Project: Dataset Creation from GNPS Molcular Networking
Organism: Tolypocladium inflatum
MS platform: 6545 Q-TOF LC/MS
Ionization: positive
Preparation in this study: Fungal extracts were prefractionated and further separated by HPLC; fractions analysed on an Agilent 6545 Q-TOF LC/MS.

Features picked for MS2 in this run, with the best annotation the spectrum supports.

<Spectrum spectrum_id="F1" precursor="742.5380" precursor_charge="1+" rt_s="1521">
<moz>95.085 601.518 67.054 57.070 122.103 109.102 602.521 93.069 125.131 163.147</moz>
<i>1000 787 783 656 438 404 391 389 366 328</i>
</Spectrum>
Ion formula C41H77NO8P+; adduct and structure open. Class: Glycerophospholipids.
Annotated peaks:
m/z 57.070 C4H9+
m/z 67.054 C5H7+
m/z 93.069 C7H9+
m/z 95.085 C7H11+
m/z 109.102 C8H13+
m/z 601.518 C39H69O4+

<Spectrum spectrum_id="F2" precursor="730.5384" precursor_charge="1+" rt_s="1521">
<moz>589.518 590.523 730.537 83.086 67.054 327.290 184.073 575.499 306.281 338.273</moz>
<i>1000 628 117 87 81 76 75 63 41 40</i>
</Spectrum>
Ion formula C40H77NO8P+; adduct and structure open.
Annotated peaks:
m/z 67.054 C5H7+
m/z 83.086 C6H11+
m/z 184.073 C5H15NO4P+
m/z 327.290 C20H39O3+
m/z 589.518 C38H69O4+
m/z 730.537 C40H77NO8P+ (precursor)

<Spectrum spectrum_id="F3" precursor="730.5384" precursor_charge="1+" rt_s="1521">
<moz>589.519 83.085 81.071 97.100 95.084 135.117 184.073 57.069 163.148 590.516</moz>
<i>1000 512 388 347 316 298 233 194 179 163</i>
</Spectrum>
Ion formula C40H77NO8P+; adduct and structure open.
Annotated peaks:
m/z 57.069 C4H9+
m/z 81.071 C6H9+
m/z 83.085 C6H11+
m/z 135.117 C10H15+
m/z 163.148 C12H19+
m/z 184.073 C5H15NO4P+
m/z 589.519 C38H69O4+
m/z 590.516 C37H68NO4+

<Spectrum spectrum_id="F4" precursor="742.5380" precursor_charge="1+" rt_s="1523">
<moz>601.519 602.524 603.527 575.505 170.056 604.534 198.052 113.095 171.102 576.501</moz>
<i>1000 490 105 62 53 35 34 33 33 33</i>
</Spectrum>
Level 3: PE 36:3 | C41H76NO8P | [M+H]+.
Annotated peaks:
m/z 575.505 C37H67O4+
m/z 601.519 C39H69O4+

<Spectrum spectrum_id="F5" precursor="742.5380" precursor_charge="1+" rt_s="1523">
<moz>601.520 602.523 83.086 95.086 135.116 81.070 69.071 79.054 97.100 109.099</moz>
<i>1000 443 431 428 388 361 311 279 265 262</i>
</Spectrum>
Ion formula C41H77NO8P+; adduct and structure open.
Annotated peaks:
m/z 69.071 C5H9+
m/z 79.054 C6H7+
m/z 81.070 C6H9+
m/z 83.086 C6H11+
m/z 95.086 C7H11+
m/z 97.100 C7H13+
m/z 135.116 C10H15+
m/z 601.520 C39H69O4+

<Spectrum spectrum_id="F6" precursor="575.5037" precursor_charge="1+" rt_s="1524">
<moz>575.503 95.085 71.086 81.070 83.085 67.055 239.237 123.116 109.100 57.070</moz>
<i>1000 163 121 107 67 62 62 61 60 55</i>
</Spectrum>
Ion C37H67O4+, likely [M+H-H2O]+ of C37H68O5; structure open. Class: Glycerolipids.
Annotated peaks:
m/z 57.070 C4H9+
m/z 67.055 C5H7+
m/z 71.086 C5H11+
m/z 81.070 C6H9+
m/z 83.085 C6H11+
m/z 95.085 C7H11+
m/z 239.237 C16H31O+
m/z 575.503 C37H67O4+ (precursor)

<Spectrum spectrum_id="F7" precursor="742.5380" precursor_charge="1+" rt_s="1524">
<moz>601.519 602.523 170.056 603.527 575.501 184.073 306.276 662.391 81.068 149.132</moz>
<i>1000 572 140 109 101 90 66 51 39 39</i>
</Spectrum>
Ion formula C41H77NO8P+; adduct and structure open. Class: Glycerophospholipids.
Annotated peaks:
m/z 184.073 C5H15NO4P+
m/z 601.519 C39H69O4+

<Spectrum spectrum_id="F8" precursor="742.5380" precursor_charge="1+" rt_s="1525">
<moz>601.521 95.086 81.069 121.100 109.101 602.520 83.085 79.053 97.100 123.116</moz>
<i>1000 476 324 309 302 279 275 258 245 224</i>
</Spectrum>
Level 3: PE 36:3 | C41H76NO8P | [M+H]+.
Annotated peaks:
m/z 81.069 C6H9+
m/z 83.085 C6H11+
m/z 95.086 C7H11+
m/z 109.101 C8H13+
m/z 123.116 C9H15+

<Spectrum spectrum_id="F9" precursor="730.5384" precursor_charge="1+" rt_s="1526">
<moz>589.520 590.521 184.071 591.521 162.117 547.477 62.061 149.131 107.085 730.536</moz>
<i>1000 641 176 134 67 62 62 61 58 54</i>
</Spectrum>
Ion formula C40H77NO8P+; adduct and structure open.
Annotated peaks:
m/z 62.061 C2H8NO+
m/z 107.085 C8H11+
m/z 589.520 C38H69O4+
m/z 730.536 C40H77NO8P+ (precursor)

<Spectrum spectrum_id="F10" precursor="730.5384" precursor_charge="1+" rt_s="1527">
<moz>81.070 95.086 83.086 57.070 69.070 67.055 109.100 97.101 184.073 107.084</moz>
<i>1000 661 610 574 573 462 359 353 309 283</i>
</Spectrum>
Ion C40H77NO8P+, likely [M+H]+ of C40H76NO8P; structure open.
Annotated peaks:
m/z 57.070 C4H9+
m/z 67.055 C5H7+
m/z 69.070 C5H9+
m/z 81.070 C6H9+
m/z 83.086 C6H11+
m/z 95.086 C7H11+
m/z 97.101 C7H13+
m/z 109.100 C8H13+
m/z 184.073 C5H15NO4P+

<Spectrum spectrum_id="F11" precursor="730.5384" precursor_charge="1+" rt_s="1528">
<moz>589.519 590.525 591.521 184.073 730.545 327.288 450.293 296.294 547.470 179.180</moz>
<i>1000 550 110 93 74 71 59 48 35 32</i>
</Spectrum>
Ion formula C40H77NO8P+; adduct and structure open.
Annotated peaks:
m/z 184.073 C5H15NO4P+
m/z 296.294 C19H38NO+
m/z 589.519 C38H69O4+
m/z 730.545 C40H77NO8P+ (precursor)

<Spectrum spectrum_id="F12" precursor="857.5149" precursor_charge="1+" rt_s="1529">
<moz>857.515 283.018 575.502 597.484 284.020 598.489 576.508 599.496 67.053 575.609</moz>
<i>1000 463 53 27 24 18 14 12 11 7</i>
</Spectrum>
Ion C43H79NaO13P+, likely [M+Na]+ of C43H79O13P; structure open. Class: Glycerophospholipids.
Annotated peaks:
m/z 283.018 C6H13NaO9P+
m/z 575.502 C35H68NaO4+
m/z 857.515 C43H79NaO13P+ (precursor)

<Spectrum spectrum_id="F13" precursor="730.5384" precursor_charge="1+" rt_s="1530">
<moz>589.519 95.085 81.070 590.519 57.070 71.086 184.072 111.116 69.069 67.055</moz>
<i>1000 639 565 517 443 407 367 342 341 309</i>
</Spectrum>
Ion formula C40H77NO8P+; adduct and structure open. Class: Glycerophospholipids.
Annotated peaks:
m/z 57.070 C4H9+
m/z 69.069 C5H9+
m/z 71.086 C5H11+
m/z 81.070 C6H9+
m/z 95.085 C7H11+
m/z 111.116 C8H15+
m/z 589.519 C38H69O4+

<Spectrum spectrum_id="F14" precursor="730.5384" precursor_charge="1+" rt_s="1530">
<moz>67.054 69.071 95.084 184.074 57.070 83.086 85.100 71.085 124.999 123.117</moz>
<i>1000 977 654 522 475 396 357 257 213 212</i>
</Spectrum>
phosphatidylcholine; PC 32:2; C40H76NO8P; [M+H]+.
Annotated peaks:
m/z 57.070 C4H9+
m/z 67.054 C5H7+
m/z 69.071 C5H9+
m/z 71.085 C5H11+
m/z 83.086 C6H11+
m/z 123.117 C9H15+
m/z 124.999 C2H6O4P+
m/z 184.074 C5H15NO4P+

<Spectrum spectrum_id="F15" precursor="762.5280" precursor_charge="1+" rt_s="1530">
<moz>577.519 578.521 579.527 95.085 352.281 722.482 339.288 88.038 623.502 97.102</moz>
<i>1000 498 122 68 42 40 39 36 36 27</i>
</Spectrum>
[M+H]+ of PS 34:1, C40H76NO10P (rule-based lipid annotation).
Annotated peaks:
m/z 95.085 C7H11+
m/z 577.519 C37H69O4+

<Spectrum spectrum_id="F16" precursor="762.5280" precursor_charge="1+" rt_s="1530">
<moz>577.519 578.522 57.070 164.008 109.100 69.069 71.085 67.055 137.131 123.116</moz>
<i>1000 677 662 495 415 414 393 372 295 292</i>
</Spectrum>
Level 3: PS 34:1 | C40H76NO10P | [M+H]+.
Annotated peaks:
m/z 57.070 C4H9+
m/z 67.055 C5H7+
m/z 69.069 C5H9+
m/z 71.085 C5H11+
m/z 123.116 C9H15+
m/z 577.519 C37H69O4+

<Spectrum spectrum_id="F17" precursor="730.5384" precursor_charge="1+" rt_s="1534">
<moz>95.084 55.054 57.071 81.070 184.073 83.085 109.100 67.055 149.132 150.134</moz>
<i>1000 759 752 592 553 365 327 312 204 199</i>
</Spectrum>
PC 32:2, C40H76NO8P, [M+H]+; phosphatidylcholine by its class-specific fragments.
Annotated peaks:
m/z 55.054 C4H7+
m/z 57.071 C4H9+
m/z 67.055 C5H7+
m/z 81.070 C6H9+
m/z 83.085 C6H11+
m/z 149.132 C11H17+
m/z 184.073 C5H15NO4P+

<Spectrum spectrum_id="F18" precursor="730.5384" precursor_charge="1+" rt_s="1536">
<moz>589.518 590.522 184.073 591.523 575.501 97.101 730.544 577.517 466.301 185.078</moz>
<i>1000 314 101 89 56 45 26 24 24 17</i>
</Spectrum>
Ion formula C40H77NO8P+; adduct and structure open.
Annotated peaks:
m/z 97.101 C7H13+
m/z 184.073 C5H15NO4P+
m/z 589.518 C38H69O4+
m/z 730.544 C40H77NO8P+ (precursor)

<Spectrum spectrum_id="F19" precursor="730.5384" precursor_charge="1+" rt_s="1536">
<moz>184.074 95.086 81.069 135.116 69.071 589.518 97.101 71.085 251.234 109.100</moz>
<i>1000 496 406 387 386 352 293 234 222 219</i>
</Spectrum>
Ion formula C40H77NO8P+; adduct and structure open.
Annotated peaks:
m/z 69.071 C5H9+
m/z 71.085 C5H11+
m/z 81.069 C6H9+
m/z 95.086 C7H11+
m/z 97.101 C7H13+
m/z 135.116 C10H15+
m/z 184.074 C5H15NO4P+
m/z 589.518 C38H69O4+

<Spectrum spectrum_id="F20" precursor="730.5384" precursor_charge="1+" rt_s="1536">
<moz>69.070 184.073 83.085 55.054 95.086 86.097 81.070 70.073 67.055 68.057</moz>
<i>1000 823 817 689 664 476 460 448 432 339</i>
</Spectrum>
Lipid: PC 32:2 (C40H76NO8P, [M+H]+).
Annotated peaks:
m/z 55.054 C4H7+
m/z 67.055 C5H7+
m/z 69.070 C5H9+
m/z 81.070 C6H9+
m/z 83.085 C6H11+
m/z 86.097 C5H12N+
m/z 95.086 C7H11+
m/z 184.073 C5H15NO4P+

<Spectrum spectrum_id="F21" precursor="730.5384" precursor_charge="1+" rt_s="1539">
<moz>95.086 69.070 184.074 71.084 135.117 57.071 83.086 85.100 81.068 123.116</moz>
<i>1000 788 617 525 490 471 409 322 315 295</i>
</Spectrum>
Fragments are those of a phosphatidylcholine. Mass fits PC 32:2, C40H76NO8P, as [M+H]+.
Annotated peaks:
m/z 57.071 C4H9+
m/z 69.070 C5H9+
m/z 83.086 C6H11+
m/z 85.100 C6H13+
m/z 95.086 C7H11+
m/z 123.116 C9H15+
m/z 135.117 C10H15+
m/z 184.074 C5H15NO4P+

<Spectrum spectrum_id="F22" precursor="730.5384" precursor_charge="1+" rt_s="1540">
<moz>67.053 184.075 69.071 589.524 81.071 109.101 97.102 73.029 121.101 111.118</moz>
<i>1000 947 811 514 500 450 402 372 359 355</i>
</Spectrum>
Ion formula C40H77NO8P+; adduct and structure open. Class: Glycerophospholipids.
Annotated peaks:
m/z 67.053 C5H7+
m/z 69.071 C5H9+
m/z 73.029 C3H5O2+
m/z 97.102 C7H13+
m/z 109.101 C8H13+
m/z 121.101 C9H13+

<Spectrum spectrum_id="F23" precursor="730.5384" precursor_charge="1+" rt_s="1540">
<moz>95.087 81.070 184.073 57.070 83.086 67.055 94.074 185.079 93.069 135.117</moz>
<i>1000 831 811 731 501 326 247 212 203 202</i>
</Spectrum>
[M+H]+ of PC 32:2, C40H76NO8P (rule-based lipid annotation).
Annotated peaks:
m/z 57.070 C4H9+
m/z 67.055 C5H7+
m/z 81.070 C6H9+
m/z 83.086 C6H11+
m/z 135.117 C10H15+
m/z 184.073 C5H15NO4P+

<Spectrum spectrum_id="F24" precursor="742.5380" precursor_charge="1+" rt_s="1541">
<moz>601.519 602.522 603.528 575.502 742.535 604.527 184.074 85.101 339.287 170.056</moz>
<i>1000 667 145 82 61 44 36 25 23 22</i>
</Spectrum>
Fragments are those of a phosphatidylethanolamine. Mass fits PE 36:3, C41H76NO8P, as [M+H]+.
Annotated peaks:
m/z 601.519 C39H69O4+
m/z 742.535 C41H77NO8P+ (precursor)

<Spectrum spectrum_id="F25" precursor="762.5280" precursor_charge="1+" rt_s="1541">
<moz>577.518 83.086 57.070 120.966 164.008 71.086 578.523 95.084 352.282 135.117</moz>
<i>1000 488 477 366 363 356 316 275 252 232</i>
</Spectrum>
Fragments are those of a phosphatidylserine. Mass fits PS 34:1, C40H76NO10P, as [M+H]+.
Annotated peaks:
m/z 57.070 C4H9+
m/z 71.086 C5H11+
m/z 83.086 C6H11+
m/z 135.117 C10H15+
m/z 577.518 C37H69O4+

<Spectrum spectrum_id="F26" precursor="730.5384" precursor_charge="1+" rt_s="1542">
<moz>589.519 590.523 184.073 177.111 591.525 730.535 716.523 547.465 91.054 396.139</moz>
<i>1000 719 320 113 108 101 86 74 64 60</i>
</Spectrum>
Ion formula C40H77NO8P+; adduct and structure open.
Annotated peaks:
m/z 91.054 C7H7+
m/z 184.073 C5H15NO4P+
m/z 589.519 C38H69O4+
m/z 716.523 C39H75NO8P+ (CH2 lost)
m/z 730.535 C40H77NO8P+ (precursor)

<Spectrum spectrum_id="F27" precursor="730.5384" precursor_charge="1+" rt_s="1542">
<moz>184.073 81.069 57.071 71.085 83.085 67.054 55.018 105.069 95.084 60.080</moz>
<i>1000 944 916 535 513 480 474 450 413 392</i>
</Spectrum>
Level 3: PC 32:2 | C40H76NO8P | [M+H]+.
Annotated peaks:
m/z 55.018 C3H3O+
m/z 57.071 C4H9+
m/z 67.054 C5H7+
m/z 71.085 C5H11+
m/z 81.069 C6H9+
m/z 83.085 C6H11+
m/z 105.069 C8H9+
m/z 184.073 C5H15NO4P+

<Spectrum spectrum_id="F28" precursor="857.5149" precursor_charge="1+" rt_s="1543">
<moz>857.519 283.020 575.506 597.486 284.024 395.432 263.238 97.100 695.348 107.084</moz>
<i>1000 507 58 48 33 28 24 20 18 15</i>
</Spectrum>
Ion C43H79NaO13P+, likely [M+Na]+ of C43H79O13P; structure open. Class: Glycerophospholipids.
Annotated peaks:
m/z 263.238 C18H31O+
m/z 283.020 C6H13NaO9P+
m/z 857.519 C43H79NaO13P+ (precursor)

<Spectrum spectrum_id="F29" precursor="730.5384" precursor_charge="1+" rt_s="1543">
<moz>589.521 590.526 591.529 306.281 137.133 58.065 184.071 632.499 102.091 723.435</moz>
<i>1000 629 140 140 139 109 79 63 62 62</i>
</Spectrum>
Ion formula C40H77NO8P+; adduct and structure open.
Annotated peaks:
m/z 58.065 C3H8N+
m/z 102.091 C5H12NO+
m/z 137.133 C10H17+
m/z 589.521 C38H69O4+
m/z 590.526 C34H73NO4P+

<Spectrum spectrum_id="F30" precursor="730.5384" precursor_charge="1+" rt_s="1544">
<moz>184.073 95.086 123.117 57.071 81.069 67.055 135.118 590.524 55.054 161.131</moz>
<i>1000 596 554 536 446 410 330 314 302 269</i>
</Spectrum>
Ion formula C40H77NO8P+; adduct and structure open. Class: Glycerophospholipids.
Annotated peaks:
m/z 55.054 C4H7+
m/z 57.071 C4H9+
m/z 67.055 C5H7+
m/z 81.069 C6H9+
m/z 95.086 C7H11+
m/z 123.117 C9H15+
m/z 135.118 C10H15+
m/z 184.073 C5H15NO4P+
